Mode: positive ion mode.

spec = Spectrum(spectrum=1, ce=25, charge_state="1+", pepmass=299.2594, peak_list=[(97.1021,1.00,"C7H13+"),(83.0864,0.91,"C6H11+"),(95.0863,0.91,"C7H11+"),(81.0709,0.81,"C6H9+"),(109.1020,0.74,"C8H13+"),(263.2378,0.74),(245.2280,0.69,"C18H29+ (3 H2O lost)"),(299.2600,0.60,"precursor"),(111.1175,0.56,"C8H15+"),(123.1175,0.55,"C9H15+"),(161.1335,0.41,"C12H17+"),(155.1440,0.40,"C10H19O+"),(121.1020,0.38),(164.9219,0.36)])
ID: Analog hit: FA 18:2 | [M+H]+ | delta +18.0106 | +H2O. Ion formula C18H35O3+. The scaffold is a hypothesis. Retention 15.1 min.

spec = Spectrum(spectrum=2, ce=25, charge_state="1+", pepmass=281.2487, peak_list=[(95.0864,1.00,"C7H11+"),(81.0708,0.99,"C6H9+"),(97.1021,0.93,"C7H13+"),(245.2274,0.86,"C18H29+ (2 H2O lost)"),(83.0864,0.80,"C6H11+"),(109.1019,0.73,"C8H13+"),(263.2380,0.70),(82.9458,0.66),(123.1172,0.49,"C9H15+"),(133.1019,0.48,"C10H13+"),(147.1177,0.44,"C11H15+"),(111.1175,0.44,"C8H15+"),(263.2021,0.43),(281.2477,0.40,"precursor")])
ID: Composition C18H33O2+; not identified further. (p = 1.00). Retention 15.1 min.

spec = Spectrum(spectrum=3, ce=25, charge_state="1+", pepmass=355.2858, peak_list=[(355.2870,1.00,"precursor"),(95.0866,0.23,"C7H11+"),(81.0708,0.19,"C6H9+"),(109.1022,0.17,"C8H13+"),(83.0865,0.16,"C6H11+"),(97.1021,0.15,"C7H13+"),(263.2389,0.14,"C18H31O+ (C3H8O3 lost)"),(121.1020,0.11),(299.2593,0.11),(133.1021,0.10,"C10H13+"),(285.0101,0.10),(90.9772,0.09),(245.2290,0.09,"C18H29+"),(253.2546,0.08,"C17H33O+")])
ID: Composition C21H39O4+; not identified further. (p = 0.99). Retention 15.1 min.

spec = Spectrum(spectrum=4, ce=25, charge_state="1+", pepmass=880.8359, peak_list=[(579.5365,1.00),(607.5688,0.60,"C39H75O4+"),(580.5398,0.13),(95.0864,0.11,"C7H11+"),(81.0710,0.09,"C6H9+"),(578.5308,0.08),(109.1018,0.08,"C8H13+"),(229.0839,0.06),(581.5416,0.06),(577.5169,0.06),(239.2370,0.05),(588.0969,0.05),(123.1176,0.04,"C9H15+"),(85.1024,0.04,"C6H13+")])
ID: [M+NH4]+ of TG 52:0, C55H106O6 (rule-based lipid annotation). Retention 15.1 min.

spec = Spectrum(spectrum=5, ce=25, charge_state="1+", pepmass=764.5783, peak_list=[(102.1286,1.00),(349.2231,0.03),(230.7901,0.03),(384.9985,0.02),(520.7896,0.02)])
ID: No annotation. Retention 15.1 min.

spec = Spectrum(spectrum=6, ce=25, charge_state="1+", pepmass=255.2330, peak_list=[(135.1175,1.00,"C10H15+"),(95.0866,0.95,"C7H11+"),(83.0866,0.78,"C6H11+"),(81.0708,0.78,"C6H9+"),(219.2120,0.74,"C16H27+ (2 H2O lost)"),(149.1337,0.66),(121.1021,0.65),(237.1864,0.61),(237.2219,0.61),(109.1021,0.55,"C8H13+"),(255.2332,0.52,"precursor"),(97.1021,0.51,"C7H13+"),(163.1494,0.47),(153.1283,0.45,"C10H17O+")])
ID: Composition C16H31O2+; not identified further. (p = 1.00). Retention 15.2 min.

spec = Spectrum(spectrum=7, ce=25, charge_state="1+", pepmass=876.8059, peak_list=[(577.5214,1.00),(603.5372,0.55),(265.2539,0.07,"C18H33O+"),(95.0864,0.07,"C7H11+"),(579.5311,0.05),(81.0707,0.05,"C6H9+"),(576.5140,0.05),(83.0865,0.05,"C6H11+"),(575.5024,0.04),(109.1018,0.04,"C8H13+"),(97.1019,0.04,"C7H13+"),(602.5250,0.04),(135.1177,0.03),(239.2379,0.03)])
ID: [M+NH4]+ of TG 52:2, C55H102O6 (rule-based lipid annotation). Only the total of carbons and double bonds is known. Retention 15.2 min.

spec = Spectrum(spectrum=8, ce=25, charge_state="1+", pepmass=299.2595, peak_list=[(97.1020,1.00,"C7H13+"),(81.0708,0.90,"C6H9+"),(83.0865,0.90,"C6H11+"),(95.0865,0.86,"C7H11+"),(245.2266,0.78),(109.1021,0.72,"C8H13+"),(263.2383,0.60,"C18H31O+ (2 H2O lost)"),(155.1439,0.53,"C10H19O+"),(111.1178,0.48,"C8H15+"),(123.1179,0.48,"C9H15+"),(299.2604,0.45,"precursor"),(141.1280,0.36,"C9H17O+"),(133.1021,0.34,"C10H13+"),(161.1337,0.32,"C12H17+")])
ID: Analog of FA 18:2; mass difference +18.0106, +H2O. That gives C18H35O3+. Treat the relationship as a lead only. Retention 15.2 min.

spec = Spectrum(spectrum=9, ce=25, charge_state="1+", pepmass=281.2487, peak_list=[(81.0708,1.00,"C6H9+"),(95.0864,0.90,"C7H11+"),(245.2276,0.90,"C18H29+ (2 H2O lost)"),(97.1020,0.87,"C7H13+"),(83.0865,0.84,"C6H11+"),(109.1020,0.78,"C8H13+"),(263.2379,0.59),(147.1182,0.43,"C11H15+"),(123.1171,0.42,"C9H15+"),(82.9459,0.42),(133.1027,0.39,"C10H13+"),(121.1021,0.38),(161.1334,0.37),(111.1177,0.35,"C8H15+")])
ID: Composition C18H33O2+; not identified further. Likely class: Fatty Acyls. (p = 1.00). Retention 15.2 min.

spec = Spectrum(spectrum=10, ce=25, charge_state="1+", pepmass=355.2858, peak_list=[(355.2870,1.00,"precursor"),(95.0863,0.29,"C7H11+"),(81.0707,0.22,"C6H9+"),(109.1019,0.21,"C8H13+"),(83.0863,0.18,"C6H11+"),(97.1020,0.16,"C7H13+"),(245.2267,0.16),(263.2370,0.15),(285.0105,0.14),(161.1336,0.09,"C12H17+"),(123.1174,0.08,"C9H15+"),(133.1006,0.07),(175.1492,0.07,"C13H19+"),(147.1170,0.07)])
ID: Composition C21H39O4+; not identified further. (p = 1.00). Retention 15.2 min.

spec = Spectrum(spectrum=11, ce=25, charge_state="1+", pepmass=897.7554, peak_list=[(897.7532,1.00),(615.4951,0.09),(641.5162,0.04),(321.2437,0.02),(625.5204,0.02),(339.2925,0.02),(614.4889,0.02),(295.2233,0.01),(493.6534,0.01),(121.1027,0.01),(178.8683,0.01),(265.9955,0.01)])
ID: No annotation. Retention 15.2 min.

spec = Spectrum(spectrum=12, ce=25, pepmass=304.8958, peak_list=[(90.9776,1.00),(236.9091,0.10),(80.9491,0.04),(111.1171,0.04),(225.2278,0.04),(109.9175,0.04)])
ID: Unknown. Retention 15.3 min.

spec = Spectrum(spectrum=13, ce=25, charge_state="1+", pepmass=502.4127, peak_list=[(467.3767,1.00,"C28H51O5+ (H2O + NH3 lost)"),(313.2748,0.69),(229.1449,0.49,"C12H21O4+"),(109.1022,0.23,"C8H13+"),(173.1169,0.12),(88.1128,0.12),(144.8845,0.11),(168.0327,0.11)])
ID: Tentative composition C28H56NO6+. Retention 15.3 min.

spec = Spectrum(spectrum=14, ce=25, charge_state="1+", pepmass=255.2331, peak_list=[(135.1175,1.00,"C10H15+"),(95.0862,0.96,"C7H11+"),(81.0709,0.87,"C6H9+"),(219.2115,0.83),(121.1022,0.72),(109.1018,0.71,"C8H13+"),(83.0863,0.65,"C6H11+"),(237.2220,0.58),(255.2337,0.57,"precursor"),(123.1173,0.54,"C9H15+"),(149.1330,0.52),(237.1860,0.48),(97.1017,0.47,"C7H13+"),(107.0863,0.45,"C8H11+")])
ID: Composition C16H31O2+; not identified further. Likely class: Fatty Acyls. (p = 1.00). Retention 15.3 min.

spec = Spectrum(spectrum=15, ce=25, charge_state="1+", pepmass=313.2749, peak_list=[(313.2748,1.00,"precursor"),(271.2280,0.55,"C16H31O3+ (C3H6 lost)"),(95.0865,0.28,"C7H11+"),(81.0708,0.23,"C6H9+"),(97.1022,0.22,"C7H13+"),(295.2287,0.22),(109.1021,0.21,"C8H13+"),(90.9776,0.20),(83.0864,0.19,"C6H11+"),(235.2059,0.15),(217.1967,0.13,"C16H25+ (C3H12O3 lost)"),(111.1176,0.11,"C8H15+"),(123.1176,0.11,"C9H15+"),(277.2165,0.11)])
ID: Composition C19H37O3+; not identified further. Possibly formed in the source. (p = 0.99). Retention 15.3 min.

spec = Spectrum(spectrum=16, ce=25, charge_state="1+", pepmass=876.8055, peak_list=[(577.5214,1.00),(603.5374,0.59,"C39H71O4+"),(265.2531,0.11),(95.0866,0.09,"C7H11+"),(81.0707,0.09,"C6H9+"),(109.1018,0.07,"C8H13+"),(97.1021,0.06,"C7H13+"),(83.0864,0.06,"C6H11+"),(135.1180,0.06,"C10H15+"),(575.5013,0.05),(247.2442,0.05,"C18H31+"),(602.5272,0.05),(576.5115,0.05),(121.1017,0.04)])
ID: triacylglycerol; TG 52:2; C55H102O6; [M+NH4]+. Retention 15.3 min.

spec = Spectrum(spectrum=17, ce=25, charge_state="1+", pepmass=888.7698, peak_list=[(589.4877,1.00,"C37H65O5+"),(575.5060,0.90,"C37H67O4+"),(615.5028,0.90,"C39H67O5+"),(277.2178,0.77,"C18H29O2+"),(601.5222,0.77,"C39H69O4+"),(591.4975,0.59),(95.0863,0.53,"C7H11+"),(81.0707,0.47,"C6H9+"),(577.5170,0.46),(135.1172,0.31,"C10H15+"),(109.1017,0.29,"C8H13+"),(83.0863,0.26,"C6H11+"),(137.1335,0.21,"C10H17+"),(93.0704,0.20,"C7H9+")])
ID: C55H102NO7+; most likely C55H98O7 as [M+NH4]+. No structure assigned. (p = 0.95). Retention 15.3 min.

spec = Spectrum(spectrum=18, ce=25, charge_state="1+", pepmass=299.2594, peak_list=[(97.1021,1.00,"C7H13+"),(95.0865,0.92,"C7H11+"),(81.0709,0.90,"C6H9+"),(245.2275,0.77,"C18H29+ (3 H2O lost)"),(109.1020,0.75,"C8H13+"),(83.0866,0.63,"C6H11+"),(111.1176,0.55,"C8H15+"),(263.2376,0.55),(123.1174,0.47,"C9H15+"),(147.1174,0.41,"C11H15+"),(133.1016,0.39,"C10H13+"),(175.1485,0.33),(141.1281,0.33,"C9H17O+"),(121.1018,0.32)])
ID: Composition C18H35O3+; not identified further. (p = 1.00). Retention 15.3 min.

spec = Spectrum(spectrum=19, ce=25, charge_state="1+", pepmass=281.2488, peak_list=[(95.0865,1.00,"C7H11+"),(81.0709,0.90,"C6H9+"),(245.2275,0.83,"C18H29+ (2 H2O lost)"),(97.1021,0.83,"C7H13+"),(109.1022,0.67,"C8H13+"),(263.2382,0.63,"C18H31O+ (H2O lost)"),(83.0867,0.62,"C6H11+"),(82.9457,0.47),(123.1174,0.44,"C9H15+"),(133.1017,0.43,"C10H13+"),(281.2479,0.40,"precursor"),(147.1175,0.40,"C11H15+"),(263.2019,0.38),(111.1178,0.37,"C8H15+")])
ID: Composition C18H33O2+; not identified further. Likely class: Fatty Acyls. (p = 1.00). Retention 15.3 min.

spec = Spectrum(spectrum=20, ce=25, charge_state="1+", pepmass=840.7119, peak_list=[(569.4599,1.00,"C37H61O4+"),(547.4771,0.82,"C35H63O4+"),(573.4885,0.67),(543.4479,0.64),(545.4592,0.59,"C35H61O4+"),(81.0709,0.55,"C6H9+"),(226.8328,0.43),(311.2589,0.41),(121.1022,0.41),(599.5031,0.41),(571.4709,0.39),(95.0866,0.35,"C7H11+"),(161.1335,0.29,"C12H17+"),(93.0707,0.25,"C7H9+")])
ID: Level 3: TG 50:6 | C53H90O6 | [M+NH4]+. Retention 15.3 min.

spec = Spectrum(spectrum=21, ce=25, charge_state="1+", pepmass=383.3323, peak_list=[(383.3321,1.00,"precursor"),(81.0706,0.03,"C6H9+"),(226.8550,0.03),(90.9776,0.02),(95.0865,0.02,"C7H11+"),(164.9208,0.01),(157.1019,0.01,"C12H13+"),(83.0864,0.01,"C6H11+"),(109.1021,0.01,"C8H13+"),(365.3203,0.01),(163.1496,0.01,"C12H19+"),(344.7029,0.01),(223.7737,0.01),(99.0819,0.01,"C6H11O+")])
ID: Composition C27H43O+; not identified further. (p = 0.99). Retention 15.4 min.
Ranked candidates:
3,5-cholestadien-7-one, CC(C)CCCC(C)C1CCC2C3C(=O)C=C4C=CCCC4(C)C3CCC12C as [M+H]+, p=20%
CC(C)CCCC(C)C1CCC2C3=CC=C4CC(=O)CCC4(C)C3CCC21C as [M+H]+, p=12%
7-Oxocholesterol, CC(C)CCCC(C)C1CCC2C3C(=O)C=C4CC(O)CCC4(C)C3CCC12C as [M+H-H2O]+, p=6%
CC(C)CCCC(C)C1CCC2C3C(C=O)=C4C=CCCC4(C)C3CCC12C as [M+H]+, p=5%
CC(C)CCCC(C)C1CCC2C3CC(=O)C4=CC=CCC4(C)C3CCC12C as [M+H]+, p=3%
other, p=54%

spec = Spectrum(spectrum=22, ce=25, charge_state="1+", pepmass=866.7278, peak_list=[(571.4741,1.00),(569.4604,0.68,"C37H61O4+"),(573.4932,0.49,"C37H65O4+"),(595.4743,0.47),(81.0708,0.44,"C6H9+"),(95.0864,0.40,"C7H11+"),(121.1019,0.30),(575.5055,0.25),(109.1018,0.24,"C8H13+"),(93.0709,0.24,"C7H9+"),(135.1172,0.23,"C10H15+"),(599.5040,0.22),(597.4896,0.21),(161.1332,0.19,"C12H17+")])
ID: Level 3: TG 52:7 | C55H92O6 | [M+NH4]+. Sum composition; the individual chains are not resolved. Retention 15.4 min.

spec = Spectrum(spectrum=23, ce=25, charge_state="1+", pepmass=845.6663, peak_list=[(845.6668,1.00,"precursor"),(591.4422,0.06,"C37H60NaO4+"),(595.4724,0.06,"C37H64NaO4+"),(565.4279,0.04),(569.4593,0.03),(93.9602,0.03),(573.4897,0.03,"C35H66NaO4+"),(81.0708,0.02,"C6H9+"),(543.4331,0.01),(541.4313,0.01,"C35H57O4+"),(95.0862,0.01,"C7H11+"),(608.0908,0.01),(413.7132,0.01),(501.7232,0.01)])
ID: C53H90NaO6+; most likely C53H90O6 as [M+Na]+. No structure assigned. (p = 0.96). Retention 15.4 min.

spec = Spectrum(spectrum=24, ce=25, charge_state="1+", pepmass=876.8065, peak_list=[(577.5214,1.00),(603.5372,0.62),(95.0864,0.13,"C7H11+"),(265.2539,0.08,"C18H33O+"),(81.0708,0.08,"C6H9+"),(109.1021,0.07,"C8H13+"),(575.5019,0.07),(83.0864,0.06,"C6H11+"),(579.5318,0.06),(576.5076,0.06),(239.2384,0.05,"C16H31O+"),(121.1019,0.04),(97.1019,0.04,"C7H13+"),(135.1174,0.04)])
ID: Level 3: TG 52:2 | C55H102O6 | [M+NH4]+. Retention 15.4 min.

spec = Spectrum(spectrum=25, ce=25, charge_state="1+", pepmass=942.7590, peak_list=[(597.4908,1.00,"C39H65O4+"),(647.5065,0.27,"C43H67O4+"),(95.0865,0.25,"C7H11+"),(81.0708,0.25,"C6H9+"),(645.4901,0.21),(93.0709,0.18,"C7H9+"),(121.1018,0.17),(135.1174,0.14,"C10H15+"),(79.0552,0.14,"C6H7+"),(91.0551,0.13,"C7H7+"),(107.0866,0.13,"C8H11+"),(133.1021,0.13,"C10H13+"),(119.0864,0.13,"C9H11+"),(109.1020,0.13,"C8H13+")])
ID: triacylglycerol; TG 58:11; C61H96O6; [M+NH4]+. Sum composition; the individual chains are not resolved. Retention 15.4 min.

spec = Spectrum(spectrum=26, ce=25, charge_state="1+", pepmass=299.2593, peak_list=[(97.1021,1.00,"C7H13+"),(83.0866,0.85,"C6H11+"),(95.0864,0.79,"C7H11+"),(109.1021,0.76,"C8H13+"),(245.2272,0.69),(81.0708,0.69,"C6H9+"),(263.2360,0.57),(111.1175,0.56,"C8H15+"),(123.1177,0.53,"C9H15+"),(155.1443,0.43,"C10H19O+"),(133.1023,0.37,"C10H13+"),(141.1281,0.35,"C9H17O+"),(147.1174,0.32,"C11H15+"),(257.1753,0.30)])
ID: Composition C18H35O3+; not identified further. (p = 1.00). Retention 15.5 min.

spec = Spectrum(spectrum=27, ce=25, charge_state="1+", pepmass=281.2487, peak_list=[(97.1023,1.00,"C7H13+"),(81.0709,0.94,"C6H9+"),(95.0865,0.87,"C7H11+"),(109.1022,0.80,"C8H13+"),(83.0866,0.75,"C6H11+"),(245.2270,0.74),(263.2382,0.60,"C18H31O+ (H2O lost)"),(123.1178,0.52,"C9H15+"),(111.1179,0.41,"C8H15+"),(133.1018,0.38,"C10H13+"),(147.1179,0.35,"C11H15+"),(263.2017,0.34),(161.1336,0.32),(121.1021,0.31)])
ID: Composition C18H33O2+; not identified further. (p = 1.00). Retention 15.5 min.

spec = Spectrum(spectrum=28, ce=25, charge_state="1+", pepmass=892.7422, peak_list=[(597.4910,1.00,"C39H65O4+"),(595.4748,0.46,"C39H63O4+"),(95.0865,0.32,"C7H11+"),(81.0708,0.31,"C6H9+"),(599.5073,0.23,"C39H67O4+"),(121.1019,0.22),(93.0708,0.21,"C7H9+"),(601.5208,0.19),(261.2220,0.19),(109.1020,0.16,"C8H13+"),(337.2757,0.16,"C21H37O3+"),(577.5236,0.14,"C37H69O4+"),(107.0866,0.14,"C8H11+"),(135.1175,0.14,"C10H15+")])
ID: Lipid: TG 54:8 (C57H94O6, [M+NH4]+). Retention 15.5 min.

spec = Spectrum(spectrum=29, ce=25, charge_state="1+", pepmass=890.7845, peak_list=[(577.5217,1.00,"C37H69O4+"),(591.5022,0.93,"C37H67O5+"),(617.5191,0.78,"C39H69O5+"),(95.0864,0.33,"C7H11+"),(279.2331,0.29,"C18H31O2+"),(81.0708,0.25,"C6H9+"),(545.4609,0.25,"C35H61O4+"),(603.5369,0.23),(109.1022,0.21,"C8H13+"),(121.1023,0.19),(135.1180,0.15,"C10H15+"),(83.0865,0.14,"C6H11+"),(601.5217,0.13,"C39H69O4+"),(599.5047,0.13)])
ID: C55H104NO7+; most likely C55H100O7 as [M+NH4]+. No structure assigned. Likely class: Glycerolipids. (p = 0.94). Retention 15.5 min.

spec = Spectrum(spectrum=30, ce=25, charge_state="1+", pepmass=866.7275, peak_list=[(573.4897,1.00),(595.4755,0.63,"C39H63O4+"),(569.4588,0.51),(81.0709,0.43,"C6H9+"),(571.4744,0.41),(95.0864,0.37,"C7H11+"),(121.1020,0.32),(337.2747,0.28),(135.1174,0.27,"C10H15+"),(311.2589,0.26),(161.1333,0.26,"C12H17+"),(93.0708,0.22,"C7H9+"),(545.4561,0.21),(109.1021,0.20,"C8H13+")])
ID: Lipid: TG 52:7 (C55H92O6, [M+NH4]+). Only the total of carbons and double bonds is known. Retention 15.5 min.

spec = Spectrum(spectrum=31, ce=25, charge_state="1+", pepmass=383.3322, peak_list=[(383.3323,1.00,"precursor"),(81.0708,0.04,"C6H9+"),(95.0864,0.02,"C7H11+"),(365.3217,0.01),(163.1496,0.01,"C12H19+"),(164.9212,0.01),(90.9777,0.01),(268.8829,0.01),(157.1022,0.01,"C12H13+"),(107.0507,0.01,"C7H7O+"),(157.1865,0.01)])
ID: Composition C27H43O+; not identified further. Likely class: Steroids and steroid derivatives. (p = 0.99). Retention 15.5 min.
Ranked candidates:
3,5-cholestadien-7-one, CC(C)CCCC(C)C1CCC2C3C(=O)C=C4C=CCCC4(C)C3CCC12C as [M+H]+, p=20%
CC(C)CCCC(C)C1CCC2C3=CC=C4CC(=O)CCC4(C)C3CCC21C as [M+H]+, p=12%
7-Oxocholesterol, CC(C)CCCC(C)C1CCC2C3C(=O)C=C4CC(O)CCC4(C)C3CCC12C as [M+H-H2O]+, p=6%
CC(C)CCCC(C)C1CCC2C3C(C=O)=C4C=CCCC4(C)C3CCC12C as [M+H]+, p=5%
CC(C)CCCC(C)C1CCC2C3CC(=O)C4=CC=CCC4(C)C3CCC12C as [M+H]+, p=3%
other, p=54%

spec = Spectrum(spectrum=32, ce=25, charge_state="1+", pepmass=790.6961, peak_list=[(519.4432,1.00,"C33H59O4+"),(493.4271,0.84),(573.4896,0.54),(601.5215,0.43),(491.4129,0.43,"C31H55O4+"),(547.4741,0.27),(81.0708,0.18,"C6H9+"),(95.0863,0.18,"C7H11+"),(109.1019,0.16,"C8H13+"),(545.4595,0.10,"C35H61O4+"),(237.2226,0.10,"C16H29O+"),(121.1022,0.09),(83.0866,0.09,"C6H11+"),(135.1180,0.08,"C10H15+")])
ID: [M+NH4]+ of TG 46:3, C49H88O6 (rule-based lipid annotation). Sum composition; the individual chains are not resolved. Retention 15.5 min.

spec = Spectrum(spectrum=33, ce=25, charge_state="1+", pepmass=966.7590, peak_list=[(623.5063,1.00,"C41H67O4+"),(621.4920,0.95,"C41H65O4+"),(91.0552,0.47,"C7H7+"),(95.0865,0.43,"C7H11+"),(131.0862,0.34,"C10H11+"),(81.0707,0.33,"C6H9+"),(93.0707,0.33,"C7H9+"),(117.0705,0.31,"C9H9+"),(79.0551,0.30,"C6H7+"),(313.2762,0.30,"C19H37O3+"),(119.0867,0.29,"C9H11+"),(105.0707,0.29,"C8H9+"),(693.4870,0.26),(145.1016,0.25,"C11H13+")])
ID: Composition C63H100NO6+; not identified further. (p = 0.95). Retention 15.6 min.

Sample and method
Organism or sample type: Mus musculus
MS platform: Thermo Q Exactive Plus Orbitrap
Treatment: high-fat diet
Method: positive mode, reversed phase C18
Time: 16 weeks
Genotype: LBP overexpression knock-in (LBP KI/KI)
Material: liver
Run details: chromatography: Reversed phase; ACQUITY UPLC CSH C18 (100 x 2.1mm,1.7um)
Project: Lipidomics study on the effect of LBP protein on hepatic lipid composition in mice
